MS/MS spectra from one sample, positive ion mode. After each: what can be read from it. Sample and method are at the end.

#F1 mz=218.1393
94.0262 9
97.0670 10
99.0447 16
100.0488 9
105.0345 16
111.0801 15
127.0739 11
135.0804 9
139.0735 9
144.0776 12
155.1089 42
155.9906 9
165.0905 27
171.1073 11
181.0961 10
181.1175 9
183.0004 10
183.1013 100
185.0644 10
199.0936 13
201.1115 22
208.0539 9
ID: Ion formula C10H20NO4+; adduct and structure open. Estimated probability 1.00. It comes off at 2.0 min.
Annotated peaks: 99.0447 C5H7O2+ (C5H13NO2 lost); 105.0345 C7H5O+ (C3H15NO3 lost); 111.0801 C7H11O+ (C3H9NO3 lost); 135.0804 C9H11O+ (CH9NO3 lost); 165.0905 C10H13O2+ (2 H2O + NH3 lost); 183.1013 C10H15O3+ (H2O + NH3 lost); 201.1115 C10H17O4+ (NH3 lost)

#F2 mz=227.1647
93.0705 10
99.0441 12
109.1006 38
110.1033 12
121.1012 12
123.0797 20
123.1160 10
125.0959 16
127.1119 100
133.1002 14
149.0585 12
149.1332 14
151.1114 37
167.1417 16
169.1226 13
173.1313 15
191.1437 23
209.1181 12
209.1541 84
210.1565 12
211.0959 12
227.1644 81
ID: Ion formula C13H23O3+; adduct and structure open. Estimated probability 1.00. It comes off at 3.0 min.
Annotated peaks: 93.0705 C7H9+ (C6H14O3 lost); 99.0441 C5H7O2+ (C8H16O lost); 109.1006 C8H13+ (C5H10O3 lost); 121.1012 C9H13+ (C4H10O3 lost); 123.0797 C8H11O+ (C5H12O2 lost); 123.1160 C9H15+ (C4H8O3 lost); 125.0959 C8H13O+ (C5H10O2 lost); 127.1119 C8H15O+ (C5H8O2 lost); 133.1002 C10H13+ (C3H10O3 lost); 149.1332 C11H17+ (C2H6O3 lost); 151.1114 C10H15O+ (C3H8O2 lost); 169.1226 C10H17O2+ (C3H6O lost); 191.1437 C13H19O+ (2 H2O lost); 209.1541 C13H21O2+ (H2O lost); 227.1644 C13H23O3+ precursor

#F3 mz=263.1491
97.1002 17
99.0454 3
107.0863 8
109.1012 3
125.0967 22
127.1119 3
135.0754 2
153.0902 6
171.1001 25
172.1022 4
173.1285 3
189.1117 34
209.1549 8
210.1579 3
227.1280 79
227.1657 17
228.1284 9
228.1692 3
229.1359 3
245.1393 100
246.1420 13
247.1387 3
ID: C12H23O6+; most likely C12H22O6 as [M+H]+. No structure assigned. Likely class: Hydroxy acids and derivatives. Estimated probability 0.98. It comes off at 3.0 min.
Annotated peaks: 97.1002 C7H13+ (C5H10O6 lost); 107.0863 C8H11+ (C4H12O6 lost); 125.0967 C8H13O+ (C4H10O5 lost); 153.0902 C9H13O2+ (C3H10O4 lost); 189.1117 C9H17O4+ (C3H6O2 lost); 227.1280 C12H19O4+ (2 H2O lost); 245.1393 C12H21O5+ (H2O lost)

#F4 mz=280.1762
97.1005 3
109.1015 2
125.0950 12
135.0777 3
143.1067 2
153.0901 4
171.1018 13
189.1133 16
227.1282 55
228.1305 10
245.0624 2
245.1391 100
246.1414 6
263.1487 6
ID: C12H26NO6+; most likely C12H22O6 as [M+NH4]+. No structure assigned. Estimated probability 0.97. It comes off at 3.1 min.
Annotated peaks: 171.1018 C9H15O3+ (C3H11NO3 lost); 189.1133 C9H17O4+ (C3H9NO2 lost); 227.1282 C12H19O4+ (2 H2O + NH3 lost); 245.1391 C12H21O5+ (H2O + NH3 lost); 263.1487 C12H23O6+ (NH3 lost)

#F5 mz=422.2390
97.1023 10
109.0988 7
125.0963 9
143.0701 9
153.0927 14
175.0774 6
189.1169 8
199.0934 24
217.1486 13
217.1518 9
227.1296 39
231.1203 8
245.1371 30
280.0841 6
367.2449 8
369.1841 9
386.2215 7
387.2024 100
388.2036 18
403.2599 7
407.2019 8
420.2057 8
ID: Ion formula C19H36NO9+; adduct and structure open. Another ion of the same compound would help confirm this. Estimated probability 0.92. It comes off at 4.0 min.
Annotated peaks: 125.0963 C8H13O+; 143.0701 C7H11O3+; 227.1296 C15H17NO+•; 245.1371 C12H21O5+ (C7H15NO4 lost); 387.2024 C19H31O8+ (H2O + NH3 lost)

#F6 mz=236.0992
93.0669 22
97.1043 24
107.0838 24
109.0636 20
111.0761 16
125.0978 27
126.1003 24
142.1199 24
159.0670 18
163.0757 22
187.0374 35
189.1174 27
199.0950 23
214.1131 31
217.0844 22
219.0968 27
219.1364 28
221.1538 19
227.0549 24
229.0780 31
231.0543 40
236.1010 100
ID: No annotation. It comes off at 4.4 min.

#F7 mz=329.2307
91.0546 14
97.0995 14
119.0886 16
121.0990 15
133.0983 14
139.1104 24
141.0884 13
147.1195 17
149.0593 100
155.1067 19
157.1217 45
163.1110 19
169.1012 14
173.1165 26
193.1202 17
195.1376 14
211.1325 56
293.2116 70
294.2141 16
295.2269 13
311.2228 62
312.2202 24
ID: Ion formula C18H33O5+; adduct and structure open. Estimated probability 0.98. It comes off at 4.5 min.
Annotated peaks: 91.0546 C7H7+; 149.0593 C9H9O2+ (C9H24O3 lost); 155.1067 C9H15O2+ (C9H18O3 lost); 157.1217 C9H17O2+ (C9H16O3 lost); 163.1110 C11H15O+ (C7H18O4 lost); 169.1012 C13H13+ (C5H20O5 lost); 173.1165 C9H17O3+ (C9H16O2 lost); 195.1376 C12H19O2+ (C6H14O3 lost); 211.1325 C12H19O3+ (C6H14O2 lost); 293.2116 C18H29O3+ (2 H2O lost); 311.2228 C18H31O4+ (H2O lost)

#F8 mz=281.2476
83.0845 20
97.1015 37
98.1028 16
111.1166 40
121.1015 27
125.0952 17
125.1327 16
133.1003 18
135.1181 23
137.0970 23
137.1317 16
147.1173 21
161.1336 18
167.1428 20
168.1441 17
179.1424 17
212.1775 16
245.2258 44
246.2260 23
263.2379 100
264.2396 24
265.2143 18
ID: Ion formula C18H33O2+; adduct and structure open. Likely class: Fatty Acyls. Estimated probability 1.00. It comes off at 6.2 min.
Annotated peaks: 97.1015 C7H13+ (C11H20O2 lost); 111.1166 C8H15+ (C10H18O2 lost); 121.1015 C9H13+ (C9H20O2 lost); 125.0952 C8H13O+ (C10H20O lost); 125.1327 C9H17+ (C9H16O2 lost); 133.1003 C10H13+ (C8H20O2 lost); 137.0970 C9H13O+ (C9H20O lost); 137.1317 C10H17+ (C8H16O2 lost); 147.1173 C11H15+ (C7H18O2 lost); 167.1428 C11H19O+ (C7H14O lost); 179.1424 C12H19O+ (C6H14O lost); 245.2258 C18H29+ (2 H2O lost); 263.2379 C18H31O+ (H2O lost)

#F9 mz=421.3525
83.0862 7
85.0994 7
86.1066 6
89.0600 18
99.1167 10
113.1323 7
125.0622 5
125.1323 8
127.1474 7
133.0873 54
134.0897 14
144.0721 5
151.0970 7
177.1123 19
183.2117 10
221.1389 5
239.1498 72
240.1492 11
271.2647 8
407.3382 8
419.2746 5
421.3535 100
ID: C23H49O6+; most likely C23H48O6 as [M+H]+. No structure assigned. Likely class: Organooxygen compounds. Estimated probability 0.92. It comes off at 6.7 min.
Annotated peaks: 83.0862 C6H11+; 99.1167 C7H15+; 113.1323 C8H17+; 125.1323 C9H17+; 127.1474 C9H19+; 151.0970 C6H15O4+; 183.2117 C13H27+; 239.1498 C10H23O6+ (C13H26 lost); 271.2647 C17H35O2+ (C6H14O4 lost); 407.3382 C22H47O6+ (CH2 lost); 421.3535 C23H49O6+ precursor
Ranked candidates for C23H48O6 [M+H]+: 2-[2-[2-[2-(2-tridecoxyethoxy)ethoxy]ethoxy]ethoxy]ethanol, CCCCCCCCCCCCCOCCOCCOCCOCCOCCO (0.46); CC(C)CC(C)CC(C)CC(C)COCCOCCOCCOCCOCCO (0.04); CC(C)CC(C)CCCC(C)CCOCCOCCOCCOCCOCCO (0.03); other (0.47)

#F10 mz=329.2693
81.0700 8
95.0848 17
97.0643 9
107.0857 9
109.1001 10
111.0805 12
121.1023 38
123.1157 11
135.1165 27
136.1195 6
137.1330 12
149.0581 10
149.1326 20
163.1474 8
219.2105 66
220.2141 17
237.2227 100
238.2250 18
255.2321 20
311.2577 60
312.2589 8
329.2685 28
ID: Ion formula C19H37O4+; adduct and structure open. Estimated probability 1.00. It comes off at 6.9 min.
Annotated peaks: 81.0700 C6H9+; 95.0848 C7H11+; 97.0643 C6H9O+; 107.0857 C8H11+; 111.0805 C7H11O+; 135.1165 C10H15+ (C9H22O4 lost); 137.1330 C10H17+ (C9H20O4 lost); 149.1326 C11H17+ (C8H20O4 lost); 163.1474 C12H19+ (C7H18O4 lost); 219.2105 C16H27+ (C3H10O4 lost); 237.2227 C16H29O+ (C3H8O3 lost); 255.2321 C16H31O2+ (C3H6O2 lost); 311.2577 C19H35O3+ (H2O lost); 329.2685 C19H37O4+ precursor

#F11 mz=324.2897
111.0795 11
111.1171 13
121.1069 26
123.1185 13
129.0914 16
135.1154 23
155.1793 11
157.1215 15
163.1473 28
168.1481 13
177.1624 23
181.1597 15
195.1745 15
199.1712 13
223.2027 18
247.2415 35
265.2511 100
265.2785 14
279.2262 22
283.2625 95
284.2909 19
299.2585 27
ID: Ion formula C20H38NO2+; adduct and structure open. Estimated probability 1.00. It comes off at 7.9 min.
Annotated peaks: 111.0795 C7H11O+; 111.1171 C8H15+; 129.0914 C7H13O2+ (C13H25N lost); 155.1793 C11H23+ (C9H15NO2 lost); 157.1215 C9H17O2+ (C11H21N lost); 163.1473 C12H19+ (C8H19NO2 lost); 181.1597 C12H21O+ (C8H17NO lost); 195.1745 C13H23O+ (C7H15NO lost); 247.2415 C18H31+ (C2H7NO2 lost); 265.2511 C18H33O+ (C2H5NO lost); 283.2625 C18H35O2+ (C2H3N lost)

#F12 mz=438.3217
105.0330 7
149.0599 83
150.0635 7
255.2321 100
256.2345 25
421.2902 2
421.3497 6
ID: C25H44NO5+; most likely C25H40O5 as [M+NH4]+. No structure assigned. Estimated probability 0.98. It comes off at 8.3 min.
Annotated peaks: 105.0330 C7H5O+; 149.0599 C9H9O2+; 255.2321 C16H31O2+ (C9H13NO3 lost)
Ranked candidates for C25H40O5 [M+NH4]+: CCCCCCCCCCCCCC(=O)OCCOCCOC(=O)c1ccccc1 (in silico) (0.21); other (0.79)

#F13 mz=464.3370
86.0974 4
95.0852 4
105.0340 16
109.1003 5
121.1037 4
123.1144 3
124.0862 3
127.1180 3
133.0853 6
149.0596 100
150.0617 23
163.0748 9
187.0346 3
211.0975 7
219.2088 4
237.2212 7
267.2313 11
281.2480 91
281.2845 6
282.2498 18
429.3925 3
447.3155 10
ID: C27H46NO5+; most likely C27H42O5 as [M+NH4]+. No structure assigned. Likely class: Benzene and substituted derivatives. Estimated probability 0.93. It comes off at 8.4 min.
Annotated peaks: 95.0852 C7H11+; 105.0340 C7H5O+; 109.1003 C8H13+; 149.0596 C9H9O2+; 163.0748 C10H11O2+; 211.0975 C11H15O4+; 237.2212 C16H29O+; 267.2313 C17H31O2+ (C10H15NO3 lost); 281.2480 C18H33O2+ (C9H13NO3 lost); 281.2845 C19H37O+ (C8H9NO4 lost)
Ranked candidates for C27H42O5 [M+NH4]+: CCCCCCC=CCCCCCCCC(=O)OCCOCCOC(=O)c1ccccc1 (in silico) (0.22); other (0.78)

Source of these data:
Sample origin: Homo sapiens
Acquired on: maXis
Preparation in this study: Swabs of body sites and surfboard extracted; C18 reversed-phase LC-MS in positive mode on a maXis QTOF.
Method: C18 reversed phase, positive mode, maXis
Material: skin swab: Head
Project: Surferbiome Ireland
